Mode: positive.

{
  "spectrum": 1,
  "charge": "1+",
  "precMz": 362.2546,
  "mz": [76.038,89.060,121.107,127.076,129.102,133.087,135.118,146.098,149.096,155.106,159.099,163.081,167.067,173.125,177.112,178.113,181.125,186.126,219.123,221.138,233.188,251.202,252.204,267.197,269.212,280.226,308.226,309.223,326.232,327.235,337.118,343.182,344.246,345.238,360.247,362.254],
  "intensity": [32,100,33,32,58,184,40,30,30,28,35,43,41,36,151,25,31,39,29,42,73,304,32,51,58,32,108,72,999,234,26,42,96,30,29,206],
  "ion": ["","C4H9O2+","","","","C6H13O3+","","","","","","","","","C8H17O4+ loss of C10H19NO2","","","","","C10H21O5+ loss of C8H15NO","C16H25O+ loss of C2H11NO5","C16H27O2+ loss of C2H9NO4","","C16H27O3+ loss of C2H9NO3","C16H29O3+ loss of C2H7NO3","","","","C18H32NO4+ loss of 2 H2O","","","","","","",""]
}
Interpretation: Likely formula C18H35NO6 ([M+H]+, ion C18H36NO6+). Likely class: Carboxylic acids and derivatives. Retention 3.1 min.
Structure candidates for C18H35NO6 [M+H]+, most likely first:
- O=C(O)CNC(=O)CCCCCCCC(O)C(O)CCCCCCO (in silico), p=0.17
- not listed, p=0.83

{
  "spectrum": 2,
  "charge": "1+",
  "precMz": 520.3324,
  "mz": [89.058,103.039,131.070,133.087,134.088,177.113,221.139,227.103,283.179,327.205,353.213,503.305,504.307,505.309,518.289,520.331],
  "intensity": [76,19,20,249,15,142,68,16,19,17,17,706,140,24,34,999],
  "ion": ["","","","C6H13O3+","","","C10H21O5+","","","","","C22H47O12+ loss of NH3","","","","C22H50NO12+ (precursor)"]
}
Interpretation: Composition C22H50NO12+; not identified further. Likely class: Organooxygen compounds. Retention 2.8 min.

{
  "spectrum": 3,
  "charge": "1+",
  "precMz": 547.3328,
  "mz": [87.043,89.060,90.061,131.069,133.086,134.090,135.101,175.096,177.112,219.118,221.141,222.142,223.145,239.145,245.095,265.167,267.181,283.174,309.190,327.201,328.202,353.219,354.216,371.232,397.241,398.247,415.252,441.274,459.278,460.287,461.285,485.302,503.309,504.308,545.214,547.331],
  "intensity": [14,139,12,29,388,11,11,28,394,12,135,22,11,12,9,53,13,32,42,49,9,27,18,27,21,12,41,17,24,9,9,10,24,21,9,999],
  "ion": ["","C4H9O2+","","","C6H13O3+","","","C8H15O4+","C8H17O4+","","","","","","","","","C12H27O7+","C14H29O7+","C14H31O8+","","C16H33O8+ loss of C8H18O5","","","C18H37O9+ loss of C6H14O4","","C18H39O10+ loss of C6H12O3","","C20H43O11+ loss of C4H8O2","","","","C22H47O12+ loss of C2H4O","","","C24H51O13+ (precursor)"]
}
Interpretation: Composition C24H51O13+; not identified further. Likely class: Organooxygen compounds. Retention 2.8 min.

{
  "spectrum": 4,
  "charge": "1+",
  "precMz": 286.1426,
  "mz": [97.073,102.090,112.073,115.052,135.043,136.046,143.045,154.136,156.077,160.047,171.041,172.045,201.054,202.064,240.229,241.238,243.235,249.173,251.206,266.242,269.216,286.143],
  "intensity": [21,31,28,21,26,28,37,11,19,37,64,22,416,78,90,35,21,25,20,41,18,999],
  "ion": ["","C5H12NO+ loss of C12H8O2","","","C8H7O2+ loss of C9H13NO","","","","","","","","C12H9O3+ loss of C5H11N","C15H8N+ loss of C2H12O3","","","","","","","","C17H20NO3+ (precursor)"]
}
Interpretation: Piperine, O=C(C=CC=Cc1ccc2c(c1)OCO2)N1CCCCC1 or a close isomer (C17H19NO3, [M+H]+). Likely class: Benzodioxoles. Retention 5.0 min.
Structure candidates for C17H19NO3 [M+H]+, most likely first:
- Piperine, O=C(C=CC=Cc1ccc2c(c1)OCO2)N1CCCCC1, p=0.43
- CC1CCCN1C(=O)C=CC=Cc1ccc2c(c1)OCO2, p=0.06
- O=C(C=CC=Cc1cccc2c1OCO2)N1CCCCC1, p=0.05
- not listed, p=0.46

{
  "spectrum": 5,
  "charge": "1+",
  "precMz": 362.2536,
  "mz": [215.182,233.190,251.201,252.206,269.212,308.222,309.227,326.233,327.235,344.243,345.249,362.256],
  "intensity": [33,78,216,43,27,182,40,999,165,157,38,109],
  "ion": ["","C16H25O+ loss of C2H11NO5","C16H27O2+ loss of C2H9NO4","","","C18H30NO3+ loss of 3 H2O","","C18H32NO4+ loss of 2 H2O","","C18H34NO5+ loss of H2O","","C18H36NO6+ (precursor)"]
}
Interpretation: Likely formula C18H35NO6 ([M+H]+, ion C18H36NO6+). Likely class: Carboxylic acids and derivatives. Retention 3.3 min.
Structure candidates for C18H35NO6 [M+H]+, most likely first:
- O=C(O)CNC(=O)CCCCCCCC(O)C(O)CCCCCCO (in silico), p=0.17
- not listed, p=0.83

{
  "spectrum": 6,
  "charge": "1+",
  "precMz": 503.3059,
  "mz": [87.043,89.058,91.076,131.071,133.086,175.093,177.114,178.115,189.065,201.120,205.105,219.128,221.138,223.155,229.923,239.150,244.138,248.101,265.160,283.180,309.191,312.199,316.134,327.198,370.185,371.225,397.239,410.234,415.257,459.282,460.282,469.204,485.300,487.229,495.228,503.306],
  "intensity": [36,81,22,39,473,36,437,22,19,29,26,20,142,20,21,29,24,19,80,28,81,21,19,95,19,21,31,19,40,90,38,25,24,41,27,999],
  "ion": ["C4H7O2+","C4H9O2+","C4H11O2+","C6H11O3+","C6H13O3+","","","","","","C9H17O5+","","C10H21O5+","C10H23O5+","","C10H23O6+","","","C19H21O+","","C14H29O7+ loss of C8H18O5","","","C14H31O8+ loss of C8H16O4","","C16H35O9+ loss of C6H12O3","","","","C20H43O11+ loss of C2H4O","","","","","","C22H47O12+ (precursor)"]
}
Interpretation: Composition C22H47O12+; not identified further. Likely class: Organooxygen compounds. May be an in-source fragment. Retention 2.7 min.

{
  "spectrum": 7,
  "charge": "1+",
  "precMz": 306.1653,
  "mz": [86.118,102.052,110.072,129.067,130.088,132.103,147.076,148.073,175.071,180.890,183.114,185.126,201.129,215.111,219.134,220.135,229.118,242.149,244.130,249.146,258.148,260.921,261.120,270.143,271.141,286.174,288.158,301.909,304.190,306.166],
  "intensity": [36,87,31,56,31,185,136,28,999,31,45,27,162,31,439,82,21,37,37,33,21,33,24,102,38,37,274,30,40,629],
  "ion": ["","","","","","C6H14NO2+ loss of C6H10N2O4","C5H11N2O3+ loss of C7H13NO3","","C6H11N2O4+ loss of C6H13NO2","","C9H15N2O2+ loss of C3H9NO4","","","","C9H19N2O4+ loss of C3H5NO2","","","","","","","","","C12H20N3O4+ loss of 2 H2O","","","","","","C12H24N3O6+ (precursor)"]
}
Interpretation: Likely formula C12H23N3O6 ([M+H]+, ion C12H24N3O6+). Likely class: Polypeptides. Retention 0.8 min.
Structure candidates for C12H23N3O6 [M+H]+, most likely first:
- Ser-Ser-Leu, CC(C)CC(NC(=O)C(CO)NC(=O)C(N)CO)C(=O)O, p=0.30
- Ser-Ser-Ile, CCC(C)C(NC(=O)C(CO)NC(=O)C(N)CO)C(=O)O, p=0.11
- not listed, p=0.59

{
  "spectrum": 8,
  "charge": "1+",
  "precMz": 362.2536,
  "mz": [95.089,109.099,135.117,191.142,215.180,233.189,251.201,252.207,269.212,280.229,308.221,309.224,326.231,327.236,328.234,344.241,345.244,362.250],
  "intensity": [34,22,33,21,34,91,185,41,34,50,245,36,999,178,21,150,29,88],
  "ion": ["","","","","","C16H25O+ loss of C2H11NO5","C16H27O2+ loss of C2H9NO4","","","","C18H30NO3+ loss of 3 H2O","","C18H32NO4+ loss of 2 H2O","","","C18H34NO5+ loss of H2O","","C18H36NO6+ (precursor)"]
}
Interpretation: Likely formula C18H35NO6 ([M+H]+, ion C18H36NO6+). Likely class: Carboxylic acids and derivatives. Retention 3.2 min.
Structure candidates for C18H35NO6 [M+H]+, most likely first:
- O=C(O)CNC(=O)CCCCCCCC(O)C(O)CCCCCCO (in silico), p=0.17
- not listed, p=0.83

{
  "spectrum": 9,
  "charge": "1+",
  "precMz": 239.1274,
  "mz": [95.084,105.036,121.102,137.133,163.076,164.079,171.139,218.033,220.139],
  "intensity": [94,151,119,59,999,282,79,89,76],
  "ion": ["C7H11+ loss of C6H8O4","","C9H13+ loss of C4H6O4","C10H17+ loss of C3H2O4","C10H11O2+ loss of C3H8O2","","","",""]
}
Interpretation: Likely formula C13H18O4 ([M+H]+, ion C13H19O4+). Likely class: Benzene and substituted derivatives. Retention 4.1 min.
Structure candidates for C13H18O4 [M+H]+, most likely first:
- 1-(2-hydroxypropoxy)propan-2-yl benzoate, CC(O)COCC(C)OC(=O)c1ccccc1, p=0.30
- 3-(3-hydroxypropoxy)propyl benzoate, O=C(OCCCOCCCO)c1ccccc1, p=0.12
- 2-(2-hydroxypropoxy)propyl benzoate, CC(O)COC(C)COC(=O)c1ccccc1, p=0.06
- 1-(1-hydroxypropan-2-yloxy)propan-2-yl benzoate, CC(CO)OCC(C)OC(=O)c1ccccc1, p=0.06
- 2-(1-hydroxypropan-2-yloxy)propyl benzoate, CC(CO)OC(C)COC(=O)c1ccccc1, p=0.03
- not listed, p=0.43

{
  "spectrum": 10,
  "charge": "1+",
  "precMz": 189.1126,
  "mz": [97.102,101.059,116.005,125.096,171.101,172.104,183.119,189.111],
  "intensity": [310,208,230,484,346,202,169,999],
  "ion": ["C7H13+ loss of C2H4O4","C5H9O2+ loss of C4H8O2","","C8H13O+ loss of CH2O2 + H2O","C9H15O3+ loss of H2O","","","C9H17O4+ (precursor)"]
}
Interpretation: Likely formula C9H16O4 ([M+H]+, ion C9H17O4+). Retention 3.1 min.
Structure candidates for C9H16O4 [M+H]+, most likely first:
- Azelaic acid, O=C(O)CCCCCCCC(=O)O, p=0.19
- not listed, p=0.81

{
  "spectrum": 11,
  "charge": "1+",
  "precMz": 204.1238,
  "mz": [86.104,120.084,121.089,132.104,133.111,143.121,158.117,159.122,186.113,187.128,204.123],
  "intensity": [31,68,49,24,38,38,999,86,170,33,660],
  "ion": ["","","","","","","C8H16NO2+ loss of CH2O2","","C9H16NO3+ loss of H2O","","C9H18NO4+ (precursor)"]
}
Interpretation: Composition C9H18NO4+; not identified further. Likely class: Carboxylic acids and derivatives. Retention 2.6 min.

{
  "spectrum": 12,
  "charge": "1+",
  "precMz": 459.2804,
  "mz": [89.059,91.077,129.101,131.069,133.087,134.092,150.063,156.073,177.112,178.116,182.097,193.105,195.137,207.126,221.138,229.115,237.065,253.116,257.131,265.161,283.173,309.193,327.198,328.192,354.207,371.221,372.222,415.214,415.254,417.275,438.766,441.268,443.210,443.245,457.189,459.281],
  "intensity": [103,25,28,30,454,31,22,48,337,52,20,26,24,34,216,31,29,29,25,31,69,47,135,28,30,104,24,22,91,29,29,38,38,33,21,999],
  "ion": ["C4H9O2+","","","C6H11O3+","C6H13O3+","","","","C8H17O4+","","","","","","C10H21O5+","","","","","","C12H27O7+ loss of C8H16O4","","C14H31O8+ loss of C6H12O3","","","","","","C18H39O10+ loss of C2H4O","","","C20H41O10+ loss of H2O","","","","C20H43O11+ (precursor)"]
}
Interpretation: [M+H]+ of C20H42O11. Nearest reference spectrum decaethylene glycol, OCCOCCOCCOCCOCCOCCOCCOCCOCCOCCO; the fit is partial, so an isomer is as likely. Belongs to Organic oxygen compounds / Organooxygen compounds. Retention 2.6 min.

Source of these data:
Source: Homo sapiens
Instrument: maXis
Preparation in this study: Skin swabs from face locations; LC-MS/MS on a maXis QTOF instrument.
This injection: treatment: Colgate facial cleanser; time: day 14, 0 hours after use; material: facial skin swab
Study: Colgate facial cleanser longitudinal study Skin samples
